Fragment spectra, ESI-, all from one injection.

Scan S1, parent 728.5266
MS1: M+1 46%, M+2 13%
mz:728.536 int:23, mz:478.297 int:3, mz:466.331 int:3, mz:295.265 int:4 "C19H35O2-", mz:281.250 int:67 "C18H33O2-", mz:279.234 int:41 "C18H31O2-", mz:267.234 int:100 "C17H31O2-", mz:255.234 int:2, mz:253.218 int:24 "C16H29O2-", mz:140.011 int:4
phosphatidylethanolamine; PE 17:1_18:1; C40H76NO8P; [M-H]-. tR 10.4 min. Energy setting: 25.

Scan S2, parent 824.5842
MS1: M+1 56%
mz:764.565 int:36, mz:718.542 int:5, mz:478.331 int:15 "C24H49NO6P-", mz:317.249 int:2, mz:305.245 int:2, mz:303.234 int:100 "C20H31O2-", mz:291.235 int:16, mz:262.240 int:2, mz:259.244 int:6 "C19H31-", mz:255.234 int:9 "C16H31O2-"
Ion C46H83NO9P-, likely [M+HCOO]- of C45H82NO7P; structure open. Likely class: Glycerophospholipids. Estimated probability 0.97. tR 10.4 min. Energy setting: 25.

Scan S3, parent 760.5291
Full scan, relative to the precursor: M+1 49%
mz:760.531 int:36 "C44H75NO7P- precursor", mz:700.533 int:11, mz:464.315 int:3, mz:450.301 int:32 "C22H45NO6P-", mz:432.290 int:9 "C22H43NO5P-", mz:327.234 int:100 "C22H31O2-", mz:283.244 int:45 "C21H31-", mz:253.218 int:32 "C16H29O2-", mz:229.197 int:8 "C17H25-", mz:140.011 int:3
Ion C44H75NO7P-, likely [M-H]- of C44H76NO7P; structure open. Likely class: Glycerophospholipids. Estimated probability 0.97. tR 10.4 min. Energy setting: 25.

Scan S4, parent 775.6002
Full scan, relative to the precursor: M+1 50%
mz:715.579 int:100 "C40H80N2O6P- loss of C2H4O2", mz:330.253 int:6, mz:329.250 int:6 "C22H33O2-", mz:168.043 int:19 "C4H11NO4P-", mz:78.958 int:6
Level 3: SM 36:1;O2 | C41H83N2O6P | [M+HCOO]-. Only the total of carbons and double bonds is known. tR 10.4 min. Energy setting: 25.

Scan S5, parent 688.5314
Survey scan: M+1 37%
mz:688.532 int:19 "C38H75NO7P- precursor", mz:464.316 int:7 "C23H47NO6P-", mz:446.308 int:3, mz:282.253 int:5, mz:281.250 int:7 "C18H33O2-", mz:256.237 int:2, mz:255.234 int:25 "C16H31O2-", mz:253.219 int:4 "C16H29O2-", mz:241.218 int:100 "C15H29O2-", mz:227.202 int:6 "C14H27O2-"
Ion C38H75NO7P-, likely [M-H]- of C38H76NO7P; structure open. Likely class: Glycerophospholipids. Estimated probability 0.98. tR 10.4 min. Energy setting: 25.

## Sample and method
Source: Homo sapiens
MS platform: ABI Sciex 6600 TripleTOF
Preparation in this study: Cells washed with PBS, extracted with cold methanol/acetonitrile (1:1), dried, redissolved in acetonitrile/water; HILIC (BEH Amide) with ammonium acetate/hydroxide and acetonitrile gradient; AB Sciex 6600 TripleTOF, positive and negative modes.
Material: Cultured cells
Genotype: wild type
Strain: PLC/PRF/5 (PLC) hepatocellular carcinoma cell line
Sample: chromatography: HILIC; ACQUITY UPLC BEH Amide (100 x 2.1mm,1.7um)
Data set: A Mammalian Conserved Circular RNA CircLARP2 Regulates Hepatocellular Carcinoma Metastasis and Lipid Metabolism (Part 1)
